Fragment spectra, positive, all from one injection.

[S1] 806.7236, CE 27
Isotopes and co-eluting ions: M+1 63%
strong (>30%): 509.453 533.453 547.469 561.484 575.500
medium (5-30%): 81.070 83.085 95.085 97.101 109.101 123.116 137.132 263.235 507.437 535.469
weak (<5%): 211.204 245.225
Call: Lipid: TG 47:2 (C50H92O6, [M+NH4]+). Elutes at 863 s.
Annotated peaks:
575.500 C37H67O4+
561.484 C36H65O4+
547.469 C35H63O4+
535.469 C34H63O4+
533.453 C34H61O4+
509.453 C32H61O4+
507.437 C32H59O4+
263.235 C18H31O+
245.225 C18H29+
211.204 C14H27O+
137.132 C10H17+
123.116 C9H15+
109.101 C8H13+
97.101 C7H13+
95.085 C7H11+
83.085 C6H11+
81.070 C6H9+

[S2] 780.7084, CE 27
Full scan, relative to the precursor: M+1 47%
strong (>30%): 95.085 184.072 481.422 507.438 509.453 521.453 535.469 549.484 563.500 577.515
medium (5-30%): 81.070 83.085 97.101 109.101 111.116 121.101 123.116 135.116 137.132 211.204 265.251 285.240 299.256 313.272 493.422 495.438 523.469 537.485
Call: Level 3: TG 45:1 | C48H90O6 | [M+NH4]+. Elutes at 865 s.
Annotated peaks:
577.515 C37H69O4+
563.500 C36H67O4+
549.484 C35H65O4+
537.485 C34H65O4+
535.469 C34H63O4+
523.469 C33H63O4+
521.453 C33H61O4+
509.453 C32H61O4+
507.438 C32H59O4+
495.438 C31H59O4+
493.422 C31H57O4+
481.422 C30H57O4+
313.272 C19H37O3+
299.256 C18H35O3+
285.240 C17H33O3+
265.251 C18H33O+
211.204 C14H27O+
137.132 C10H17+
135.116 C10H15+
123.116 C9H15+
121.101 C9H13+
111.116 C8H15+
109.101 C8H13+
97.101 C7H13+
95.085 C7H11+
83.085 C6H11+
81.070 C6H9+

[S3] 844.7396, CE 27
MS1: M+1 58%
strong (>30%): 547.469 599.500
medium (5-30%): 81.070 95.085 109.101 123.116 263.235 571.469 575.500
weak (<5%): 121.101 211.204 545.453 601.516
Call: [M+NH4]+ of TG 50:4, C53H94O6 (rule-based lipid annotation). Elutes at 866 s.
Annotated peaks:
601.516 C39H69O4+
599.500 C39H67O4+
575.500 C37H67O4+
571.469 C37H63O4+
547.469 C35H63O4+
545.453 C35H61O4+
263.235 C18H31O+
211.204 C14H27O+
123.116 C9H15+
121.101 C9H13+
109.101 C8H13+
95.085 C7H11+
81.070 C6H9+

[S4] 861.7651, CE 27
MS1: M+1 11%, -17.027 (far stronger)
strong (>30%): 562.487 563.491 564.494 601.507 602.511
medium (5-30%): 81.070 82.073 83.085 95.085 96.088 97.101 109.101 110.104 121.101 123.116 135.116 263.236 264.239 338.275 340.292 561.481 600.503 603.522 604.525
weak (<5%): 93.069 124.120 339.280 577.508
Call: Composition C53H101N2O6+; not identified further. Another ion of the same compound would help confirm this. Elutes at 869 s.
Annotated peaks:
604.525 C38H70NO4+
602.511 C38H68NO4+
601.507 C34H69N2O6+
577.508 C32H69N2O6+
564.494 C35H66NO4+
339.280 C23H35N2+
263.236 C18H31O+
135.116 C10H15+
123.116 C9H15+
121.101 C9H13+
109.101 C8H13+
97.101 C7H13+
95.085 C7H11+
93.069 C7H9+
83.085 C6H11+
81.070 C6H9+

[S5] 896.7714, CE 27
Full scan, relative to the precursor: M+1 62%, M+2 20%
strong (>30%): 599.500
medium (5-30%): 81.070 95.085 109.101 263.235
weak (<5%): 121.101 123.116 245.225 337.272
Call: Level 3: TG 54:6 | C57H98O6 | [M+NH4]+. Elutes at 869 s.
Annotated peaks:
599.500 C39H67O4+
337.272 C21H37O3+
263.235 C18H31O+
245.225 C18H29+
123.116 C9H15+
121.101 C9H13+
109.101 C8H13+
95.085 C7H11+
81.070 C6H9+

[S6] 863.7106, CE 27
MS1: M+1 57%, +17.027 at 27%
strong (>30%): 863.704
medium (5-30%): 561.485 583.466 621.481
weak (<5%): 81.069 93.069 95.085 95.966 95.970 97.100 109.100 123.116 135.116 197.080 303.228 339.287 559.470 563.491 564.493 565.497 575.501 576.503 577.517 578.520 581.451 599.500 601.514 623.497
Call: C54H96NaO6+; most likely C54H96O6 as [M+Na]+. No structure assigned. Likely class: Glycerolipids. Elutes at 870 s.
Annotated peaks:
863.704 C54H96NaO6+ precursor
621.481 C39H66NaO4+
197.080 C10H13O4+
135.116 C10H15+
123.116 C9H15+
109.100 C8H13+
97.100 C7H13+
95.085 C7H11+
93.069 C7H9+
81.069 C6H9+

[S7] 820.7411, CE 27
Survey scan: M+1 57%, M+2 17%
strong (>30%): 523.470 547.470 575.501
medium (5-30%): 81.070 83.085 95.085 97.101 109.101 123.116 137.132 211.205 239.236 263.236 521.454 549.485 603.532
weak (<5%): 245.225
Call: Lipid: TG 48:2 (C51H94O6, [M+NH4]+). Only the total of carbons and double bonds is known. Elutes at 872 s.
Annotated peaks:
603.532 C39H71O4+
575.501 C37H67O4+
549.485 C35H65O4+
547.470 C35H63O4+
523.470 C33H63O4+
521.454 C33H61O4+
263.236 C18H31O+
245.225 C18H29+
239.236 C16H31O+
211.205 C14H27O+
137.132 C10H17+
123.116 C9H15+
109.101 C8H13+
97.101 C7H13+
95.085 C7H11+
83.085 C6H11+
81.070 C6H9+

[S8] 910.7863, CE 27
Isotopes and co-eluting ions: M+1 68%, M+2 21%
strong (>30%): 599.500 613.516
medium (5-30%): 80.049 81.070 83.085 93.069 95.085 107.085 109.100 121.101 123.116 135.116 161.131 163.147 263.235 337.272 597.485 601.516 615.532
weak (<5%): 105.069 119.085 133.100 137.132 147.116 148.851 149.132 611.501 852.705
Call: Lipid: TG 55:6 (C58H100O6, [M+NH4]+). Sum composition; the individual chains are not resolved. Elutes at 873 s.
Annotated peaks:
852.705 C54H94NO6+ loss of C4H10
615.532 C40H71O4+
613.516 C40H69O4+
611.501 C40H67O4+
601.516 C39H69O4+
599.500 C39H67O4+
597.485 C39H65O4+
337.272 C21H37O3+
263.235 C18H31O+
163.147 C12H19+
161.131 C12H17+
149.132 C11H17+
147.116 C11H15+
137.132 C10H17+
135.116 C10H15+
133.100 C10H13+
123.116 C9H15+
121.101 C9H13+
119.085 C9H11+
109.100 C8H13+
107.085 C8H11+
105.069 C8H9+
95.085 C7H11+
93.069 C7H9+
83.085 C6H11+
81.070 C6H9+
80.049 C5H6N+

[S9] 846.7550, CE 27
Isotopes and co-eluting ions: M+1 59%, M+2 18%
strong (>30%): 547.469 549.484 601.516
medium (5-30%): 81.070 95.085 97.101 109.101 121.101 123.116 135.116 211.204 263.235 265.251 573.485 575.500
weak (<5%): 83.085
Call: Lipid: TG 50:3 (C53H96O6, [M+NH4]+). Sum composition; the individual chains are not resolved. Elutes at 873 s.
Annotated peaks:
601.516 C39H69O4+
575.500 C37H67O4+
573.485 C37H65O4+
549.484 C35H65O4+
547.469 C35H63O4+
265.251 C18H33O+
263.235 C18H31O+
211.204 C14H27O+
135.116 C10H15+
123.116 C9H15+
121.101 C9H13+
109.101 C8H13+
97.101 C7H13+
95.085 C7H11+
83.085 C6H11+
81.070 C6H9+

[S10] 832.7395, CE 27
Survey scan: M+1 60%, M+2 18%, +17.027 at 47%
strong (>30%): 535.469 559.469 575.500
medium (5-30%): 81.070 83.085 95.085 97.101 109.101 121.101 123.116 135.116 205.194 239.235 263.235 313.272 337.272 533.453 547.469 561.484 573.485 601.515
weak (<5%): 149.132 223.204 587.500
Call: triacylglycerol; TG 49:3; C52H94O6; [M+NH4]+. Only the total of carbons and double bonds is known. Elutes at 873 s.
Annotated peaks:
601.515 C39H69O4+
587.500 C38H67O4+
575.500 C37H67O4+
573.485 C37H65O4+
561.484 C36H65O4+
559.469 C36H63O4+
547.469 C35H63O4+
535.469 C34H63O4+
533.453 C34H61O4+
337.272 C21H37O3+
313.272 C19H37O3+
263.235 C18H31O+
239.235 C16H31O+
223.204 C15H27O+
205.194 C15H25+
149.132 C11H17+
135.116 C10H15+
123.116 C9H15+
121.101 C9H13+
109.101 C8H13+
97.101 C7H13+
95.085 C7H11+
83.085 C6H11+
81.070 C6H9+

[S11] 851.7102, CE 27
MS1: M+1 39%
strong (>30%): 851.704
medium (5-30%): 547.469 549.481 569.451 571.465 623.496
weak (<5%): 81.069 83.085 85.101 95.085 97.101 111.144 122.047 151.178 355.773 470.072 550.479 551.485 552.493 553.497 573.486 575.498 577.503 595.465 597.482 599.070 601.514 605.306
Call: C53H96NaO6+; most likely C53H96O6 as [M+Na]+. No structure assigned. Elutes at 876 s.
Annotated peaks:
851.704 C53H96NaO6+ precursor
623.496 C39H68NaO4+
595.465 C37H64NaO4+
97.101 C7H13+
95.085 C7H11+
85.101 C6H13+
83.085 C6H11+
81.069 C6H9+

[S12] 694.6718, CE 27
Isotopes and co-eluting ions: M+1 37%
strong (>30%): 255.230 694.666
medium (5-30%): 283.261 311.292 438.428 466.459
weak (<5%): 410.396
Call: Best ion formula, uncertain: C44H88NO4+. Elutes at 877 s.
Annotated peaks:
694.666 C44H88NO4+ precursor
466.459 C30H60NO2+
438.428 C28H56NO2+
410.396 C26H52NO2+
311.292 C20H39O2+
283.261 C18H35O2+
255.230 C16H31O2+

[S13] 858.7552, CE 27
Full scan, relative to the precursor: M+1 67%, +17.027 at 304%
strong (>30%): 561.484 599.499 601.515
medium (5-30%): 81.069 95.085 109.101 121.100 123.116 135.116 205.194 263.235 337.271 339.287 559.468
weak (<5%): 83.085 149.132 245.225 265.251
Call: [M+NH4]+ of TG 51:4, C54H96O6 (rule-based lipid annotation). Elutes at 878 s.
Annotated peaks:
601.515 C39H69O4+
599.499 C39H67O4+
561.484 C36H65O4+
559.468 C36H63O4+
339.287 C21H39O3+
337.271 C21H37O3+
265.251 C18H33O+
263.235 C18H31O+
245.225 C18H29+
205.194 C15H25+
149.132 C11H17+
135.116 C10H15+
123.116 C9H15+
121.100 C9H13+
109.101 C8H13+
95.085 C7H11+
83.085 C6H11+
81.069 C6H9+

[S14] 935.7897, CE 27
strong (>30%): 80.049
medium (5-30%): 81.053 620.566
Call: Not annotated. Elutes at 881 s.

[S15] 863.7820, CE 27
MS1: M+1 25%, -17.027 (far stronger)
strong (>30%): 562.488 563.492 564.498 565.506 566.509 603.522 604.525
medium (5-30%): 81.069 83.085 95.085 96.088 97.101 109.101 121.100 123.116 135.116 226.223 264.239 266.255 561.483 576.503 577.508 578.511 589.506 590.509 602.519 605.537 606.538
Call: Composition C53H103N2O6+; not identified further. Another ion of the same compound would help confirm this. Elutes at 884 s.
Annotated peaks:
606.538 C38H72NO4+
604.525 C38H70NO4+
590.509 C37H68NO4+
578.511 C36H68NO4+
577.508 C32H69N2O6+
566.509 C35H68NO4+
564.498 C35H66NO4+
563.492 C31H67N2O6+
135.116 C10H15+
123.116 C9H15+
121.100 C9H13+
109.101 C8H13+
97.101 C7H13+
95.085 C7H11+
83.085 C6H11+
81.069 C6H9+

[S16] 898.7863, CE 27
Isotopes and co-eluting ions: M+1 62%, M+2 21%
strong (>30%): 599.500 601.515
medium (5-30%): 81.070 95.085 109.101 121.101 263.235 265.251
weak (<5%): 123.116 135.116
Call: Lipid: TG 54:5 (C57H100O6, [M+NH4]+). Sum composition; the individual chains are not resolved. Elutes at 885 s.
Annotated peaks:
601.515 C39H69O4+
599.500 C39H67O4+
265.251 C18H33O+
263.235 C18H31O+
135.116 C10H15+
123.116 C9H15+
121.101 C9H13+
109.101 C8H13+
95.085 C7H11+
81.070 C6H9+

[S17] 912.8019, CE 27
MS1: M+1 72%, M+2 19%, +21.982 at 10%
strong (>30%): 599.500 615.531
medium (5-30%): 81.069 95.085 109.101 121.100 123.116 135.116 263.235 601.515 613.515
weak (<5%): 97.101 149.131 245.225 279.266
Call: Lipid: TG 55:5 (C58H102O6, [M+NH4]+). Elutes at 886 s.
Annotated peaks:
615.531 C40H71O4+
613.515 C40H69O4+
601.515 C39H69O4+
599.500 C39H67O4+
279.266 C19H35O+
263.235 C18H31O+
245.225 C18H29+
149.131 C11H17+
135.116 C10H15+
123.116 C9H15+
121.100 C9H13+
109.101 C8H13+
97.101 C7H13+
95.085 C7H11+
81.069 C6H9+

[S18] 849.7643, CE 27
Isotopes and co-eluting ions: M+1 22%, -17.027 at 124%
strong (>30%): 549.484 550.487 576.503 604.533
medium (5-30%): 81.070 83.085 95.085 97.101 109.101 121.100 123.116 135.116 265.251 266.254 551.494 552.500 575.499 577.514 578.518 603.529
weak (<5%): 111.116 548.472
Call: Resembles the [M+NH4]+ spectrum of TG 48:2 (m/z 820.7389); the precursor differs by +CH3N. Formula C52H97NO6, [M+NH4]+. Treat the relationship as a lead only. Elutes at 886 s.
Annotated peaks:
552.500 C34H66NO4+
265.251 C18H33O+
135.116 C10H15+
123.116 C9H15+
121.100 C9H13+
111.116 C8H15+
109.101 C8H13+
97.101 C7H13+
95.085 C7H11+

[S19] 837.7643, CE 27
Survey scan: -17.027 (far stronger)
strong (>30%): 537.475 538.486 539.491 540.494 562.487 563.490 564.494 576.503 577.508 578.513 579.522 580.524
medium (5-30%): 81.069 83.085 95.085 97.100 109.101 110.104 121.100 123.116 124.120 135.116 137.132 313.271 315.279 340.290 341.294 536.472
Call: Composition C51H101N2O6+; not identified further. Another ion of the same compound would help confirm this. Elutes at 888 s.
Annotated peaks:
580.524 C36H70NO4+
578.513 C36H68NO4+
577.508 C32H69N2O6+
564.494 C35H66NO4+
540.494 C33H66NO4+
341.294 C23H37N2+
315.279 C21H35N2+
313.271 C19H37O3+
137.132 C10H17+
135.116 C10H15+
123.116 C9H15+
121.100 C9H13+
109.101 C8H13+
97.100 C7H13+
95.085 C7H11+
83.085 C6H11+
81.069 C6H9+

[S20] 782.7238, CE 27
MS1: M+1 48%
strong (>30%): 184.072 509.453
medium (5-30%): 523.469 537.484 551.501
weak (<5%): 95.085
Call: Level 3: TG 45:0 | C48H92O6 | [M+NH4]+. Sum composition; the individual chains are not resolved. Elutes at 888 s.
Annotated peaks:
551.501 C35H67O4+
537.484 C34H65O4+
523.469 C33H63O4+
509.453 C32H61O4+
95.085 C7H11+

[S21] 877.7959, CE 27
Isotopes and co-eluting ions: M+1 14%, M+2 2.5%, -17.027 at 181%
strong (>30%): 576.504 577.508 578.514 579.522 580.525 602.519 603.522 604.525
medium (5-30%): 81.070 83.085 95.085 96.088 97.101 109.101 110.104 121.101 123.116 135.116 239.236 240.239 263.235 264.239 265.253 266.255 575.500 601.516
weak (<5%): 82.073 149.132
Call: Composition C54H105N2O6+; not identified further. Another ion of the same compound would help confirm this. Elutes at 889 s.
Annotated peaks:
604.525 C38H70NO4+
603.522 C34H71N2O6+
601.516 C34H69N2O6+
580.525 C36H70NO4+
578.514 C36H68NO4+
577.508 C32H69N2O6+
265.253 C18H33O+
263.235 C18H31O+
239.236 C16H31O+
149.132 C11H17+
135.116 C10H15+
123.116 C9H15+
121.101 C9H13+
109.101 C8H13+
97.101 C7H13+
95.085 C7H11+
83.085 C6H11+
81.070 C6H9+

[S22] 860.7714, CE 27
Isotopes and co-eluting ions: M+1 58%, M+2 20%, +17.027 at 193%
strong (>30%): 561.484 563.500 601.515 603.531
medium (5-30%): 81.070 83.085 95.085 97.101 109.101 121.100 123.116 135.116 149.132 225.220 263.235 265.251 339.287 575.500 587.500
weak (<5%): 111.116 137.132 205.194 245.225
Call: [M+NH4]+ of TG 51:3, C54H98O6 (rule-based lipid annotation). Only the total of carbons and double bonds is known. Elutes at 890 s.
Annotated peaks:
603.531 C39H71O4+
601.515 C39H69O4+
587.500 C38H67O4+
575.500 C37H67O4+
563.500 C36H67O4+
561.484 C36H65O4+
339.287 C21H39O3+
265.251 C18H33O+
263.235 C18H31O+
245.225 C18H29+
225.220 C15H29O+
205.194 C15H25+
149.132 C11H17+
137.132 C10H17+
135.116 C10H15+
123.116 C9H15+
121.100 C9H13+
111.116 C8H15+
109.101 C8H13+
97.101 C7H13+
95.085 C7H11+
83.085 C6H11+
81.070 C6H9+

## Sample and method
Organism: Helicoverpa armigera
Instrument: Thermo Fusion Tribrid Orbitrap
Method: positive mode
Material: whole larvae
Medium: artificial diet
Time: mid response (12-24 h)
Treatment: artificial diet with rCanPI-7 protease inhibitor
Sample: chromatography: Reversed phase; ACQUITY UPLC HSS T3 (100 x 2.1mm,1.8um)
Data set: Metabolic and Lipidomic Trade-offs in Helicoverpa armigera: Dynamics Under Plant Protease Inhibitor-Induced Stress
